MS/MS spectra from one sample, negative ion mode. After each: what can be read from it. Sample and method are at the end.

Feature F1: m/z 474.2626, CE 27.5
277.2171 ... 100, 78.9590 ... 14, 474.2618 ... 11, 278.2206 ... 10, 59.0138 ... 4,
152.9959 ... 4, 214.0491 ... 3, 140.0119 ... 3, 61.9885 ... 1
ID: Lipid: LPE 18:3 (C23H42NO7P, [M-H]-).
Assigned peaks: 59.0138 = C2H3O2-; 78.9590 = O3P-; 152.9959 = C3H6O5P-; 474.2618 = C23H41NO7P- precursor

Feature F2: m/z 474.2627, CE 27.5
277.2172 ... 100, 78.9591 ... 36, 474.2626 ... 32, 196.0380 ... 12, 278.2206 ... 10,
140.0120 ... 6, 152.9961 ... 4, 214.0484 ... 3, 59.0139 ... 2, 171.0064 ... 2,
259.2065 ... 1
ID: LPE 18:3, C23H42NO7P, [M-H]-; lysophosphatidylethanolamine by its class-specific fragments.
Assigned peaks: 78.9591 = O3P-; 140.0120 = C2H7NO4P-; 152.9961 = C3H6O5P-; 196.0380 = C5H11NO5P-; 277.2172 = C18H29O2- (C5H12NO5P lost); 474.2626 = C23H41NO7P- precursor

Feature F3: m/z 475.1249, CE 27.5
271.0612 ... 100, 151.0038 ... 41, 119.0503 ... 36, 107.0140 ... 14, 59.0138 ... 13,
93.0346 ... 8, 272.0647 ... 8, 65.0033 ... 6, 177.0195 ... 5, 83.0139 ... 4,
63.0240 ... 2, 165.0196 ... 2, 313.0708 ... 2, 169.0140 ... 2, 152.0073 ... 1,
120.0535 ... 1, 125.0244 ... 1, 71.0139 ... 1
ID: C23H23O11-; most likely C23H24O11 as [M-H]-. No structure assigned. Likely class: Flavonoids.
Assigned peaks: 59.0138 = C2H3O2-; 65.0033 = C4HO-; 83.0139 = C4H3O2-; 93.0346 = C6H5O-; 119.0503 = C8H7O-; 177.0195 = C9H5O4-; 271.0612 = C15H11O5-

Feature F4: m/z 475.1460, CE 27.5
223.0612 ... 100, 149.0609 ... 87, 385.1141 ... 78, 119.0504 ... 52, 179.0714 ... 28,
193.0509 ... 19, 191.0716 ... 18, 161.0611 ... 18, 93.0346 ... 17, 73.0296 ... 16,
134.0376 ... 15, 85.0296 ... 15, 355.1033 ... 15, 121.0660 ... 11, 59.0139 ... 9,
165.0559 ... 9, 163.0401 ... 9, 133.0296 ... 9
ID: C20H27O13-; most likely C20H28O13 as [M-H]-. No structure assigned.
Assigned peaks: 59.0139 = C2H3O2-; 73.0296 = C3H5O2-; 85.0296 = C4H5O2-; 93.0346 = C6H5O-; 119.0504 = C8H7O-; 121.0660 = C8H9O-; 133.0296 = C8H5O2-; 134.0376 = C8H6O2-•; 149.0609 = C9H9O2-; 161.0611 = C10H9O2-; 163.0401 = C9H7O3-; 165.0559 = C9H9O3-; 179.0714 = C10H11O3-; 191.0716 = C11H11O3-; 193.0509 = C10H9O4-; 223.0612 = C11H11O5-; 385.1141 = C17H21O10- (C3H6O3 lost)

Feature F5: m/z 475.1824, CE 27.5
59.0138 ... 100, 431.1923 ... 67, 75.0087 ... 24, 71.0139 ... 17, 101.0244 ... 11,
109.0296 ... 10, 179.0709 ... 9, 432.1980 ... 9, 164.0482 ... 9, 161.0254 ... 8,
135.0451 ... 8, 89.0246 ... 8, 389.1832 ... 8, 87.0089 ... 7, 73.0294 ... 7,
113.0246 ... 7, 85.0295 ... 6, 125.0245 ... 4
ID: The ion is C21H31O12-.
Assigned peaks: 59.0138 = C2H3O2-; 71.0139 = C3H3O2-; 73.0294 = C3H5O2-; 75.0087 = C2H3O3-; 85.0295 = C4H5O2-; 87.0089 = C3H3O3-; 89.0246 = C3H5O3-; 101.0244 = C4H5O3-; 109.0296 = C6H5O2-; 113.0246 = C5H5O3-; 125.0245 = C6H5O3-; 135.0451 = C8H7O2-; 161.0254 = C9H5O3-; 179.0709 = C10H11O3-; 389.1832 = C18H29O9- (C3H2O3 lost); 431.1923 = C20H31O10- (CO2 lost)

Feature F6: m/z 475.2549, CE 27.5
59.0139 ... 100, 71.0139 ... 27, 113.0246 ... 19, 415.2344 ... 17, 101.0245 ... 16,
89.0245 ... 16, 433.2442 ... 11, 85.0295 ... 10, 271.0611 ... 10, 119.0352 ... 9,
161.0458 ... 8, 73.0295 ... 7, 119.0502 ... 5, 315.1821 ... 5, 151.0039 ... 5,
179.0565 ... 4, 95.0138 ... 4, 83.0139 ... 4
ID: The ion is C23H39O10-.
Assigned peaks: 59.0139 = C2H3O2-; 71.0139 = C3H3O2-; 73.0295 = C3H5O2-; 85.0295 = C4H5O2-; 89.0245 = C3H5O3-; 95.0138 = C5H3O2-; 101.0245 = C4H5O3-; 113.0246 = C5H5O3-; 119.0352 = C4H7O4-; 119.0502 = C8H7O-; 161.0458 = C6H9O5-; 179.0565 = C6H11O6-; 315.1821 = C16H27O6- (C7H12O4 lost); 415.2344 = C21H35O8- (C2H4O2 lost)

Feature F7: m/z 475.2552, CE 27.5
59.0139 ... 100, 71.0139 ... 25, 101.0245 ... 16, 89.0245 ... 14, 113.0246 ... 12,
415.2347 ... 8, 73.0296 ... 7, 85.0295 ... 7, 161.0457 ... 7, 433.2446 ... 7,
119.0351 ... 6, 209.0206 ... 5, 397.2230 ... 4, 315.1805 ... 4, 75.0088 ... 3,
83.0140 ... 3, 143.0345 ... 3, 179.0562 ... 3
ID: The ion is C23H39O10-.
Assigned peaks: 59.0139 = C2H3O2-; 71.0139 = C3H3O2-; 73.0296 = C3H5O2-; 85.0295 = C4H5O2-; 89.0245 = C3H5O3-; 101.0245 = C4H5O3-; 113.0246 = C5H5O3-; 119.0351 = C4H7O4-; 161.0457 = C6H9O5-; 415.2347 = C21H35O8- (C2H4O2 lost); 433.2446 = C21H37O9- (C2H2O lost)

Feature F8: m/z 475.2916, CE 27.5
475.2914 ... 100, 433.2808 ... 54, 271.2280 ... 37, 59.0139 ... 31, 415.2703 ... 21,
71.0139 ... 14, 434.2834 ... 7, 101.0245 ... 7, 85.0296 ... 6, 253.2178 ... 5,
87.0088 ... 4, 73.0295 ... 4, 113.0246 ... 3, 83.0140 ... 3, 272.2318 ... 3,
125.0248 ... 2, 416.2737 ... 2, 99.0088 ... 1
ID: The ion is C24H43O9-.
Assigned peaks: 59.0139 = C2H3O2-; 71.0139 = C3H3O2-; 73.0295 = C3H5O2-; 83.0140 = C4H3O2-; 85.0296 = C4H5O2-; 87.0088 = C3H3O3-; 101.0245 = C4H5O3-; 113.0246 = C5H5O3-; 125.0248 = C6H5O3-; 253.2178 = C16H29O2-; 271.2280 = C16H31O3-; 415.2703 = C22H39O7- (C2H4O2 lost); 433.2808 = C22H41O8- (C2H2O lost); 475.2914 = C24H43O9- precursor

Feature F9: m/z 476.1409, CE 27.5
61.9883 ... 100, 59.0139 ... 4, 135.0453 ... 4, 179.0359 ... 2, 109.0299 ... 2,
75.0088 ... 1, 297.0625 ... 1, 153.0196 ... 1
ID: Ion formula probably C19H26NO13-.

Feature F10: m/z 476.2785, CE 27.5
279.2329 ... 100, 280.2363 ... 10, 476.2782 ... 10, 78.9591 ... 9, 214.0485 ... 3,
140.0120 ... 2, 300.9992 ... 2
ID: [M-H]- of LPE 18:2, C23H44NO7P (rule-based lipid annotation).
Assigned peaks: 78.9591 = O3P-; 279.2329 = C18H31O2- (C5H12NO5P lost); 476.2782 = C23H43NO7P- precursor

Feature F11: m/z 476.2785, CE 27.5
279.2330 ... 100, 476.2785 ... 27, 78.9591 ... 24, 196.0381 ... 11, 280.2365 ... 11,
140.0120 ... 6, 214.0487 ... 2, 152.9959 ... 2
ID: Fragments are those of a lysophosphatidylethanolamine. Mass fits LPE 18:2, C23H44NO7P, as [M-H]-.
Assigned peaks: 78.9591 = O3P-; 140.0120 = C2H7NO4P-; 196.0381 = C5H11NO5P-; 279.2330 = C18H31O2- (C5H12NO5P lost); 476.2785 = C23H43NO7P- precursor

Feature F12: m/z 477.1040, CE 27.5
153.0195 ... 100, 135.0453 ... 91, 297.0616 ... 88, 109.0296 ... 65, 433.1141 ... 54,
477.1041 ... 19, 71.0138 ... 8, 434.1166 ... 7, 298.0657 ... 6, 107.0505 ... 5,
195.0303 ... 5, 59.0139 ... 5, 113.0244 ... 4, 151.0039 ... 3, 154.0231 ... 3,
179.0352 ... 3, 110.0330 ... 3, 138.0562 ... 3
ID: C22H21O12-; most likely C22H22O12 as [M-H]-. No structure assigned.
Assigned peaks: 59.0139 = C2H3O2-; 71.0138 = C3H3O2-; 107.0505 = C7H7O-; 109.0296 = C6H5O2-; 135.0453 = C8H7O2-; 153.0195 = C7H5O4-; 195.0303 = C9H7O5-; 297.0616 = C13H13O8- (C9H8O4 lost); 433.1141 = C21H21O10- (CO2 lost); 477.1041 = C22H21O12- precursor

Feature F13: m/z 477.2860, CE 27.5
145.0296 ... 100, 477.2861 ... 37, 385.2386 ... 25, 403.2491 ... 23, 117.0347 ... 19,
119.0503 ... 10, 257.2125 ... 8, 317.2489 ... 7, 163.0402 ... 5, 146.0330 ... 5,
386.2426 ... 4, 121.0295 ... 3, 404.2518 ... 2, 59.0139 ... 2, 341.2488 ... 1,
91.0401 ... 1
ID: The ion is C27H41O7-. Likely class: Cinnamic acids and derivatives.
Assigned peaks: 117.0347 = C8H5O-; 119.0503 = C8H7O-; 145.0296 = C9H5O2-; 163.0402 = C9H7O3-; 257.2125 = C15H29O3-; 317.2489 = C21H33O2- (C6H8O5 lost); 385.2386 = C24H33O4- (C3H8O3 lost); 403.2491 = C24H35O5- (C3H6O2 lost); 477.2861 = C27H41O7- precursor

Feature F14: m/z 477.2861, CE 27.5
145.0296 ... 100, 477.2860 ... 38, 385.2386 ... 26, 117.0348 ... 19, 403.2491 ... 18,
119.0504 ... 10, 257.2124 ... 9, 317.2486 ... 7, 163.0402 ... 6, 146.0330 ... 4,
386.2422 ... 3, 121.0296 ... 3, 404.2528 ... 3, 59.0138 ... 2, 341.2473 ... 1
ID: The ion is C27H41O7-. Likely class: Cinnamic acids and derivatives.
Assigned peaks: 117.0348 = C8H5O-; 119.0504 = C8H7O-; 145.0296 = C9H5O2-; 163.0402 = C9H7O3-; 257.2124 = C15H29O3-; 317.2486 = C21H33O2- (C6H8O5 lost); 385.2386 = C24H33O4- (C3H8O3 lost); 403.2491 = C24H35O5- (C3H6O2 lost); 477.2860 = C27H41O7- precursor

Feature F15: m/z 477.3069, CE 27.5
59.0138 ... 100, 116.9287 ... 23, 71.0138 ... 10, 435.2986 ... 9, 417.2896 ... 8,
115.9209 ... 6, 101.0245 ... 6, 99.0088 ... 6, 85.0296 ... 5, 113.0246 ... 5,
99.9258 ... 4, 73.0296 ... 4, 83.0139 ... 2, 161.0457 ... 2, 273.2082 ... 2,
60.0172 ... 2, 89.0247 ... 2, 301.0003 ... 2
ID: C24H45O9-; most likely C24H46O9 as [M-H]-. No structure assigned.
Assigned peaks: 59.0138 = C2H3O2-; 71.0138 = C3H3O2-; 73.0296 = C3H5O2-; 85.0296 = C4H5O2-; 99.0088 = C4H3O3-; 101.0245 = C4H5O3-; 113.0246 = C5H5O3-; 435.2986 = C22H43O8- (C2H2O lost)

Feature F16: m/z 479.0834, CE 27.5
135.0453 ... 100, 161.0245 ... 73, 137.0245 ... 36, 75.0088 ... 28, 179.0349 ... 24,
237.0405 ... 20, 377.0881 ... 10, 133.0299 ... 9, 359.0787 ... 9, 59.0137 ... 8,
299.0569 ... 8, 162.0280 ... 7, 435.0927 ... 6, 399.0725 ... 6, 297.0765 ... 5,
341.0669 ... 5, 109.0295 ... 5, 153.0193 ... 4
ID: C21H19O13-; most likely C21H20O13 as [M-H]-. No structure assigned.
Assigned peaks: 59.0137 = C2H3O2-; 75.0088 = C2H3O3-; 109.0295 = C6H5O2-; 133.0299 = C8H5O2-; 135.0453 = C8H7O2-; 137.0245 = C7H5O3-; 153.0193 = C7H5O4-; 161.0245 = C9H5O3-; 179.0349 = C9H7O4-; 237.0405 = C11H9O6-; 299.0569 = C16H11O6- (C5H8O7 lost); 341.0669 = C18H13O7- (C3H6O6 lost); 359.0787 = C18H15O8- (C3H4O5 lost); 377.0881 = C18H17O9- (C3H2O4 lost); 399.0725 = C20H15O9- (CH4O4 lost)

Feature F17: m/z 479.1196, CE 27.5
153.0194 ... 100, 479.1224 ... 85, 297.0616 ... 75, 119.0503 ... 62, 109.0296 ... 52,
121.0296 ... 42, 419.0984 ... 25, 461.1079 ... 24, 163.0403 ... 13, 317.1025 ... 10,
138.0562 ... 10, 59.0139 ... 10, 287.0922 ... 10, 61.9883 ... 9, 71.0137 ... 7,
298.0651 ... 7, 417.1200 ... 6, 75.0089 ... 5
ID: The ion is C22H23O12-.
Assigned peaks: 59.0139 = C2H3O2-; 71.0137 = C3H3O2-; 75.0089 = C2H3O3-; 109.0296 = C6H5O2-; 119.0503 = C8H7O-; 121.0296 = C7H5O2-; 153.0194 = C7H5O4-; 163.0403 = C9H7O3-; 297.0616 = C13H13O8- (C9H10O4 lost); 417.1200 = C21H21O9- (CH2O3 lost); 479.1224 = C22H23O12- precursor

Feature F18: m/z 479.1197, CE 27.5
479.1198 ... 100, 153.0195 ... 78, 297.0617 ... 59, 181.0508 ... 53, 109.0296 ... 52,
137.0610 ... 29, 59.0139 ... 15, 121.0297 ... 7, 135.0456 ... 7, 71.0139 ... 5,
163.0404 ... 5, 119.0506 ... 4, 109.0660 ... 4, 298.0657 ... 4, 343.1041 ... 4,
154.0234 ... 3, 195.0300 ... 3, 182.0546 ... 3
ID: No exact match. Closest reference: a known compound, COc1cc(C(=O)O)ccc1OC1OC(COC(=O)c2ccc(O)c(O)c2)C(O)C(O)C1O ([M-H]- 465.1038), shifted by +14.0157 (+CH2). That gives C22H24O12 ([M-H]-). The scaffold is a hypothesis.
Assigned peaks: 71.0139 = C3H3O2-; 109.0296 = C6H5O2-; 137.0610 = C8H9O2-; 153.0195 = C7H5O4-; 181.0508 = C9H9O4-; 297.0617 = C13H13O8- (C9H10O4 lost); 479.1198 = C22H23O12- precursor

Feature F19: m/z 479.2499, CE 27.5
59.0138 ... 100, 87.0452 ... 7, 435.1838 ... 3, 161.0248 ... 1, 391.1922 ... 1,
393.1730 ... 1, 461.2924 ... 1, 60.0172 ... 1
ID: The ion is C22H39O11-.
Assigned peaks: 59.0138 = C2H3O2-; 87.0452 = C4H7O2-

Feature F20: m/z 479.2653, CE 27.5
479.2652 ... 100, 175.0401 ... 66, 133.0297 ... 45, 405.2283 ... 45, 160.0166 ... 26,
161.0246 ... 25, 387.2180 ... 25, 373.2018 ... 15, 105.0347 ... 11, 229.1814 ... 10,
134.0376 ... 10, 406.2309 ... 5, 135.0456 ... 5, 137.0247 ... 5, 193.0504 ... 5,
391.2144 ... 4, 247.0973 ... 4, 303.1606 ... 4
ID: The ion is C26H39O8-.
Assigned peaks: 105.0347 = C7H5O-; 133.0297 = C8H5O2-; 134.0376 = C8H6O2-•; 135.0456 = C8H7O2-; 137.0247 = C7H5O3-; 161.0246 = C9H5O3-; 175.0401 = C10H7O3-; 193.0504 = C10H9O4-; 229.1814 = C13H25O3-; 303.1606 = C18H23O4- (C8H16O4 lost); 387.2180 = C23H31O5- (C3H8O3 lost); 391.2144 = C22H31O6- (C4H8O2 lost); 405.2283 = C23H33O6- (C3H6O2 lost); 479.2652 = C26H39O8- precursor

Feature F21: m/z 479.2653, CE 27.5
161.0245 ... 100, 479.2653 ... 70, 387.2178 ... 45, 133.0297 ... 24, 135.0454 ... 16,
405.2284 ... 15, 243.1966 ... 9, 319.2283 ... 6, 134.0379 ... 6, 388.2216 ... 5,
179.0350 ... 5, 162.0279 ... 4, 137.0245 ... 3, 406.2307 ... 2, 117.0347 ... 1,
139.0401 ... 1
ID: The ion is C26H39O8-. Likely class: Cinnamic acids and derivatives.
Assigned peaks: 133.0297 = C8H5O2-; 135.0454 = C8H7O2-; 161.0245 = C9H5O3-; 179.0350 = C9H7O4-; 243.1966 = C14H27O3-; 319.2283 = C20H31O3- (C6H8O5 lost); 387.2178 = C23H31O5- (C3H8O3 lost); 405.2284 = C23H33O6- (C3H6O2 lost); 479.2653 = C26H39O8- precursor

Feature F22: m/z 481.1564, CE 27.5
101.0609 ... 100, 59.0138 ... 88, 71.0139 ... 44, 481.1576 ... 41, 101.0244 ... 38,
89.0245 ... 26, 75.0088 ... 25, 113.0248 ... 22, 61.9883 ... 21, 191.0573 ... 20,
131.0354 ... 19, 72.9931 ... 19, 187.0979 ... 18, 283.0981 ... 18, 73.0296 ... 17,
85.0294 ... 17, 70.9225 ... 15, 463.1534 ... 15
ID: Ion formula probably C19H29O14-.
Assigned peaks: 59.0138 = C2H3O2-; 71.0139 = C3H3O2-; 72.9931 = C2HO3-; 73.0296 = C3H5O2-; 75.0088 = C2H3O3-; 85.0294 = C4H5O2-; 89.0245 = C3H5O3-; 101.0244 = C4H5O3-; 101.0609 = C5H9O2-; 113.0248 = C5H5O3-; 131.0354 = C5H7O4-; 187.0979 = C9H15O4-; 191.0573 = C7H11O6-; 283.0981 = C17H15O4- (C2H14O10 lost); 481.1576 = C19H29O14- precursor

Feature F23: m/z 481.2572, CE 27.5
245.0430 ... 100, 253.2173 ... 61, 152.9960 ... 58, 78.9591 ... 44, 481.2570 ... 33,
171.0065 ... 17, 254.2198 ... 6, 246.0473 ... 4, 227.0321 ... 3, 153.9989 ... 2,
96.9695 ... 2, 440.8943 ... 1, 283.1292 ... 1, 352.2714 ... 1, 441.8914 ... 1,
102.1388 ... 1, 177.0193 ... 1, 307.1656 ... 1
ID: Fragments are those of a lysophosphatidylglycerol. Mass fits LPG 16:1, C22H43O9P, as [M-H]-.
Assigned peaks: 78.9591 = O3P-; 152.9960 = C3H6O5P-; 171.0065 = C3H8O6P-; 245.0430 = C6H14O8P-; 253.2173 = C16H29O2-; 481.2570 = C22H42O9P- precursor

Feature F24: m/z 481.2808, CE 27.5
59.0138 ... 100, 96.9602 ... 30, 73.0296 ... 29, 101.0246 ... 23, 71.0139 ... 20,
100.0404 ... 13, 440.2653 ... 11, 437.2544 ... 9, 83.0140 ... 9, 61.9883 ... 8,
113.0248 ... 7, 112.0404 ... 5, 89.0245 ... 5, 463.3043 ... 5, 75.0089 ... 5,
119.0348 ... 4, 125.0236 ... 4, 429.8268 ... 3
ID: C26H41O8-; most likely C26H42O8 as [M-H]-. No structure assigned.
Assigned peaks: 59.0138 = C2H3O2-; 71.0139 = C3H3O2-; 73.0296 = C3H5O2-; 75.0089 = C2H3O3-; 83.0140 = C4H3O2-; 89.0245 = C3H5O3-; 101.0246 = C4H5O3-; 113.0248 = C5H5O3-

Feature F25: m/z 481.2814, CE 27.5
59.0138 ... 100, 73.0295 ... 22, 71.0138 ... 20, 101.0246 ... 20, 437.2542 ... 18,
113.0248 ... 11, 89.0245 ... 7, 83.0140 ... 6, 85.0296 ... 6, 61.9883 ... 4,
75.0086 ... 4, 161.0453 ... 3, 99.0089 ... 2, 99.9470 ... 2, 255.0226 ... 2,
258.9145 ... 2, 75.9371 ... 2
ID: The ion is C26H41O8-.
Assigned peaks: 59.0138 = C2H3O2-; 71.0138 = C3H3O2-; 73.0295 = C3H5O2-; 83.0140 = C4H3O2-; 85.0296 = C4H5O2-; 89.0245 = C3H5O3-; 101.0246 = C4H5O3-; 113.0248 = C5H5O3-

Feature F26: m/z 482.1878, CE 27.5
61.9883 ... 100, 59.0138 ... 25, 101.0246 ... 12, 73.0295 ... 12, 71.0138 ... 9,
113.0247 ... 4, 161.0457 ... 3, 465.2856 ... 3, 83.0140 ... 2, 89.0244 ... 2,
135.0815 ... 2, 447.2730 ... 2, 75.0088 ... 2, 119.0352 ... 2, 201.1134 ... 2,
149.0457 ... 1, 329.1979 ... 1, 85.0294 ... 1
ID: Formula only (level 4): ion C19H32NO13-; adduct uncertain.
Assigned peaks: 59.0138 = C2H3O2-; 71.0138 = C3H3O2-; 73.0295 = C3H5O2-; 101.0246 = C4H5O3-; 113.0247 = C5H5O3-

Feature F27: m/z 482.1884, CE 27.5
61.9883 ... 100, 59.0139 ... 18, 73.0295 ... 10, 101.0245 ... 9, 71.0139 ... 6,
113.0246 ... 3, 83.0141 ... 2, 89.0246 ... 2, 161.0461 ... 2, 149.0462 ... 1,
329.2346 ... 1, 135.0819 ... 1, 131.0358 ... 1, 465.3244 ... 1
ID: Precursor ion composition C19H32NO13-; no structure assigned.
Assigned peaks: 59.0139 = C2H3O2-; 71.0139 = C3H3O2-; 73.0295 = C3H5O2-; 101.0245 = C4H5O3-

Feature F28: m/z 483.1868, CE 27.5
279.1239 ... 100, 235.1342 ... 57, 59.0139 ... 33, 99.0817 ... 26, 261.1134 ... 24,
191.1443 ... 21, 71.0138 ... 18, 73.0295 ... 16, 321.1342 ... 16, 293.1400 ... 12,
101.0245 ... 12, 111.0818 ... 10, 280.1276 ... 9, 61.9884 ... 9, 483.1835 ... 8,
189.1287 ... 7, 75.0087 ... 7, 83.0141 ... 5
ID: C23H31O11-; most likely C23H32O11 as [M-H]-. No structure assigned.
Assigned peaks: 59.0139 = C2H3O2-; 71.0138 = C3H3O2-; 73.0295 = C3H5O2-; 75.0087 = C2H3O3-; 83.0141 = C4H3O2-; 99.0817 = C6H11O-; 101.0245 = C4H5O3-; 111.0818 = C7H11O-; 189.1287 = C13H17O-; 191.1443 = C13H19O-; 235.1342 = C14H19O3-; 261.1134 = C15H17O4-; 279.1239 = C15H19O5-; 293.1400 = C16H21O5- (C7H10O6 lost); 483.1835 = C23H31O11- precursor

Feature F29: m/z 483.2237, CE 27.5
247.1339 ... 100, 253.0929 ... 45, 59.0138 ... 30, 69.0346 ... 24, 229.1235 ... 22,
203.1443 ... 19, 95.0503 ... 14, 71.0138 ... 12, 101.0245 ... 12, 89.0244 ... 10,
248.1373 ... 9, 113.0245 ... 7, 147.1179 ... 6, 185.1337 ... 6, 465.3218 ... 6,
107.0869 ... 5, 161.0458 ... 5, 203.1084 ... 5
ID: The ion is C24H35O10-.
Assigned peaks: 59.0138 = C2H3O2-; 69.0346 = C4H5O-; 71.0138 = C3H3O2-; 89.0244 = C3H5O3-; 95.0503 = C6H7O-; 101.0245 = C4H5O3-; 107.0869 = C8H11-; 113.0245 = C5H5O3-; 147.1179 = C11H15-; 161.0458 = C6H9O5-; 185.1337 = C14H17-; 203.1084 = C13H15O2-; 203.1443 = C14H19O-; 229.1235 = C15H17O2-; 247.1339 = C15H19O3-; 253.0929 = C9H17O8-

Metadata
Species named by the depositors: Nephrolepis auriculata
Instrument: Q Exactive
Project: Reference metabolome of Nephrolepis auriculata, several tissues, redundant spectra removed
